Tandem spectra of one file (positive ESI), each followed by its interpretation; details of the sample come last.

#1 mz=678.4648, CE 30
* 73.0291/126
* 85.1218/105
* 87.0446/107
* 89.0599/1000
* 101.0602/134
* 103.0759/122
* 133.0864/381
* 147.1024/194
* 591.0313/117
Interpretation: Ion C31H68NO14+, likely [M+NH4]+ of C31H64O14; structure open. Class: Organooxygen compounds. RT = 281 s

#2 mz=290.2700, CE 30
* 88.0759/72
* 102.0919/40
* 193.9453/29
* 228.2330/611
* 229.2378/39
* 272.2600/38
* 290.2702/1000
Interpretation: Assigned ions: 272.2600 C16H34NO2+, 228.2330 C14H30NO+, 102.0919 C5H12NO+, 88.0759 C4H10NO+. Ion C16H36NO3+, likely [M+H]+ of C16H35NO3; structure open. RT = 286 s.
Candidates for C16H35NO3 [M+H]+, with the chance of each: N,N-bis(2-hydroxyethyl)dodecan-1-amine oxide, CCCCCCCCCCCC[N+]([O-])(CCO)CCO (0.23); 2-[decyl-[2-(2-hydroxyethoxy)ethyl]amino]ethanol, CCCCCCCCCCN(CCO)CCOCCO (0.21); 1-[bis(2-hydroxyethyl)amino]dodecan-2-ol, CCCCCCCCCCC(O)CN(CCO)CCO (0.05); none of these (0.51)

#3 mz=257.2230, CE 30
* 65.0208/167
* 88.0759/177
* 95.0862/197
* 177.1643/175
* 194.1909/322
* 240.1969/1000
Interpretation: Ion C14H29N2O2+, likely [M+H]+ of C14H28N2O2; structure open. Class: Fatty Acyls. RT = 286 s.
Candidates, with the chance of each: tetradecanediamide, NC(=O)CCCCCCCCCCCCC(N)=O as [M+H]+ (0.44); 13-cyanotridecanoic acid, N#CCCCCCCCCCCCCC(=O)O as [M+NH4]+ (0.07); none of these (0.49)

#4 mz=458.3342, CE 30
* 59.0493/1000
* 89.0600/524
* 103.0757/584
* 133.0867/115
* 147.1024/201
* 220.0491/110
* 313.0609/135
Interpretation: Ion C21H48NO9+, likely [M+NH4]+ of C21H44O9; structure open. Class: Organooxygen compounds. RT = 276 s.
Candidates for C21H44O9 [M+NH4]+, with the chance of each: CCCCOCCOCCOCCOCCOCCOCCOCCOCCOC (0.17); none of these (0.83)

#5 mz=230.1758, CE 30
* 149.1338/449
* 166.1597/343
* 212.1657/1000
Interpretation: Ion C12H24NO3+, likely [M+H]+ of C12H23NO3; structure open. RT = 284 s

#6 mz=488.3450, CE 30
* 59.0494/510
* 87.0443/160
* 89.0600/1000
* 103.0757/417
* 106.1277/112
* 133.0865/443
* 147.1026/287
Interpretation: Peaks explained: 89.0600 C4H9O2+, 59.0494 C3H7O+. Ion C22H50NO10+, likely [M+NH4]+ of C22H46O10; structure open. Class: Organooxygen compounds. RT = 265 s.
Candidates for C22H46O10 [M+NH4]+, with the chance of each: CCCOCCOCCOCCOCCOCCOCCOCCOCCOCCOC (0.28); COCCOCCOCCOCCOCCOCCOCCOCCOCCOC(C)C (0.11); none of these (0.61)

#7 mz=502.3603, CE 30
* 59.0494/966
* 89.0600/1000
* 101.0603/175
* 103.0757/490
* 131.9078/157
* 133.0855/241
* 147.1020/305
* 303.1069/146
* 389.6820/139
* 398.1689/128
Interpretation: Main product ions: 89.0600 C4H9O2+, 59.0494 C3H7O+. Ion C23H52NO10+, likely [M+NH4]+ of C23H48O10; structure open. Class: Organooxygen compounds. RT = 276 s.
Candidates for C23H48O10 [M+NH4]+, with the chance of each: CCCCOCCOCCOCCOCCOCCOCCOCCOCCOCCOC (0.20); none of these (0.80)

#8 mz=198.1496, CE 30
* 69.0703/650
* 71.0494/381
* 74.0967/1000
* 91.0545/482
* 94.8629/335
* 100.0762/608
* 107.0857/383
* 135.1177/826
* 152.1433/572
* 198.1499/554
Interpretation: Composition C11H20NO2+; not identified further. RT = 269 s

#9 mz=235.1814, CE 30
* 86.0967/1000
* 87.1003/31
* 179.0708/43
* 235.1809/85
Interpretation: Ion C14H23N2O+, likely [M+H]+ of C14H22N2O; structure open. Class: Benzene and substituted derivatives. RT = 272 s

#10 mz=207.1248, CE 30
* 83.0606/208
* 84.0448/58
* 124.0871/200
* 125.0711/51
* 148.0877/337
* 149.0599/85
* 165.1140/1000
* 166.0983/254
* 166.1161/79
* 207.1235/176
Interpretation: Main product ions: 166.0983 C8H12N3O+, 165.1140 C8H13N4+, 148.0877 C8H10N3+, 83.0606 C4H7N2+. Composition C10H15N4O+; not identified further. RT = 278 s

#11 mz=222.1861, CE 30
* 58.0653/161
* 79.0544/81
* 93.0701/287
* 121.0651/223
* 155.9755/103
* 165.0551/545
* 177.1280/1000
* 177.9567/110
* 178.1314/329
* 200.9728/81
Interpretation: Fragment formulas: 177.1280 C12H17O+, 93.0701 C7H9+. Composition C14H24NO+; not identified further. RT = 271 s

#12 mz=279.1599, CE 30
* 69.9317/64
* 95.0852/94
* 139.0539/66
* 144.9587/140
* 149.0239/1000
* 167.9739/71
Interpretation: Assigned ions: 149.0239 C8H5O3+, 95.0852 C7H11+. Ion C16H23O4+, likely [M+H]+ of C16H22O4; structure open. Class: Benzene and substituted derivatives. RT = 284 s.
Candidates for C16H22O4 [M+H]+, with the chance of each: Dibutyl phthalate, CCCCOC(=O)c1ccccc1C(=O)OCCCC (0.30); Diisobutyl phthalate, CC(C)COC(=O)c1ccccc1C(=O)OCC(C)C (0.05); Octyl hydrogen phthalate, CCCCCCCCOC(=O)c1ccccc1C(=O)O (0.05); none of these (0.60)

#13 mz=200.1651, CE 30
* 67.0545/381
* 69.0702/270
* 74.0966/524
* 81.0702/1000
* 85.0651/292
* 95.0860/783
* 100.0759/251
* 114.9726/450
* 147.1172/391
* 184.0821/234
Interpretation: Fragments: 147.1172 C11H15+, 95.0860 C7H11+, 81.0702 C6H9+. Composition C11H22NO2+; not identified further. RT = 286 s

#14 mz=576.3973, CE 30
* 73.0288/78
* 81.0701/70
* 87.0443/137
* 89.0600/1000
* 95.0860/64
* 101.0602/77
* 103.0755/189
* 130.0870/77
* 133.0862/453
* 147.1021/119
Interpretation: Ion C26H58NO12+, likely [M+NH4]+ of C26H54O12; structure open. Class: Organooxygen compounds. RT = 268 s.
Candidates for C26H54O12 [M+NH4]+, with the chance of each: COCCOCCOCCOCCOCCOCCOCCOCCOCCOCCOCCOC(C)C (0.21); CCCOCCOCCOCCOCCOCCOCCOCCOCCOCCOCCOCCOC (0.09); CCCOCCOCCOCCOCC(COCCOCCOCCOC)OCCOCCOCCOC (0.04); none of these (0.66)

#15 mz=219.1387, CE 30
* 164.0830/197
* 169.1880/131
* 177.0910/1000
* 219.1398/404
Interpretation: Composition C14H19O2+; not identified further. RT = 270 s

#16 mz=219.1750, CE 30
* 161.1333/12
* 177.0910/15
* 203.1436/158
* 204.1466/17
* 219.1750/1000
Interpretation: Composition C15H23O+; not identified further. RT = 283 s

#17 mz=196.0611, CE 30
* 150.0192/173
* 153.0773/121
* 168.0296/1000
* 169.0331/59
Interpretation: Ion C9H10NO4+, likely [M+H]+ of C9H9NO4; structure open. RT = 279 s.
Candidates for C9H9NO4 [M+H]+, with the chance of each: ethyl 3-nitrobenzoate, CCOC(=O)c1cccc([N+](=O)[O-])c1 (0.08); ethyl 4-nitrobenzoate, CCOC(=O)c1ccc([N+](=O)[O-])cc1 (0.05); none of these (0.87)

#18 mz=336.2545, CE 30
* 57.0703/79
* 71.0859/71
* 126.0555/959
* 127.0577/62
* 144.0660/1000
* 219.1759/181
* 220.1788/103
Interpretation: Composition C20H34NO3+; not identified further. RT = 294 s

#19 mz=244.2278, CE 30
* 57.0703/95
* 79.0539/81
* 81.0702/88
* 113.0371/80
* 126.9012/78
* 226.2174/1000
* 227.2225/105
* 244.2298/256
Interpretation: Ion C14H30NO2+, likely [M+H]+ of C14H29NO2; structure open. RT = 290 s

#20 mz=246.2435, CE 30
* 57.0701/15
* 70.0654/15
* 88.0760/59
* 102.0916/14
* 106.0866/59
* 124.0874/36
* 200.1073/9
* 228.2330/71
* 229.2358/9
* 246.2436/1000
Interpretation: Composition C14H32NO2+; not identified further. Class: Fatty Acyls. RT = 284 s

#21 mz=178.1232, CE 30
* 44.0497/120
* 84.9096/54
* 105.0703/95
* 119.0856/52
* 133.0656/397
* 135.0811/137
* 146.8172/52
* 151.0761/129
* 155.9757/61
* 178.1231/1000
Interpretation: Composition C11H16NO+; not identified further. RT = 282 s

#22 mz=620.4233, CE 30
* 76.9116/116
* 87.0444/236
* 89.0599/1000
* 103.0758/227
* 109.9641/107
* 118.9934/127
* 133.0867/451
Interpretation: Ion C28H62NO13+, likely [M+NH4]+ of C28H58O13; structure open. Class: Organooxygen compounds. RT = 269 s

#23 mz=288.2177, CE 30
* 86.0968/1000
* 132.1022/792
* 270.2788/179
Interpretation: Composition C15H30NO4+; not identified further. Class: Carboxylic acids and derivatives. RT = 288 s

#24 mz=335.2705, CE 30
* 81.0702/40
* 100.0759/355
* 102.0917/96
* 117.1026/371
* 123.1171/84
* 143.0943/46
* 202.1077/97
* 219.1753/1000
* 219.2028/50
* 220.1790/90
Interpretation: Main product ions: 219.1753 C15H23O+, 117.1026 C5H13N2O+. Tentative composition C20H35N2O2+. RT = 282 s

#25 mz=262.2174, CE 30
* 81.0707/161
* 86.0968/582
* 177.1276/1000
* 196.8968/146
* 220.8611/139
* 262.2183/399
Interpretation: Composition C17H28NO+; not identified further. RT = 288 s

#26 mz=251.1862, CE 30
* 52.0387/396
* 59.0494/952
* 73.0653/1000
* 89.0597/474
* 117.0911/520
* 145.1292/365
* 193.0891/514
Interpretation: Ion C12H27O5+, likely [M+H]+ of C12H26O5; structure open. Class: Organooxygen compounds. RT = 264 s

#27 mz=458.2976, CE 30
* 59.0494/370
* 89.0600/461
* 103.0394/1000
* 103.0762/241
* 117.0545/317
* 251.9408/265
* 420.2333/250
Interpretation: Ion C20H44NO10+, likely [M+NH4]+ of C20H40O10; structure open. Class: Carboxylic acids and derivatives. RT = 268 s.
Candidates for C20H40O10 [M+NH4]+, with the chance of each: COC(=O)COCCOCCOCCOCCOCCOCCOCCOC(C)C (0.18); CC(C)(C)OC(=O)COCCOCCOCCOCCOCCOCCOCCO (0.03); COCCOCCOCCOCCOCCOCCOCCOCC(=O)OC(C)C (in silico) (0.03); none of these (0.76)

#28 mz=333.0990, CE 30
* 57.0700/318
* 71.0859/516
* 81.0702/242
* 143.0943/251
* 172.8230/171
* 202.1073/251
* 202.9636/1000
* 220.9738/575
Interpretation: Ion C12H22NaO7S+, likely [M+Na]+ of C12H22O7S; structure open. Class: Fatty Acyls. Another ion of the same compound would help confirm this. RT = 284 s

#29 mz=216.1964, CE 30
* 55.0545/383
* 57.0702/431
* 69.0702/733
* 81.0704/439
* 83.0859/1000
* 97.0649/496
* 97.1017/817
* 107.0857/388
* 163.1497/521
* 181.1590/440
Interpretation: Fragment formulas: 97.1017 C7H13+, 97.0649 C6H9O+, 83.0859 C6H11+, 69.0702 C5H9+. Composition C12H26NO2+; not identified further. RT = 287 s

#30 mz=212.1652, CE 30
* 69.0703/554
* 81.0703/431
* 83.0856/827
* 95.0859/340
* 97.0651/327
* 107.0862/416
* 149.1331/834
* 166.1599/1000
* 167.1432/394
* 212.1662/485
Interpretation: Main product ions: 166.1599 C11H20N+, 149.1331 C11H17+, 83.0856 C6H11+. Composition C12H22NO2+; not identified further. RT = 283 s

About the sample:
MS platform: Thermo Orbitrap Exploris 120
Material: sterilized milk culture
Treatment: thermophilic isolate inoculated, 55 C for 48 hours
Group: thermophile
Strain: isolate FR1
Method: positive ion mode
Sample: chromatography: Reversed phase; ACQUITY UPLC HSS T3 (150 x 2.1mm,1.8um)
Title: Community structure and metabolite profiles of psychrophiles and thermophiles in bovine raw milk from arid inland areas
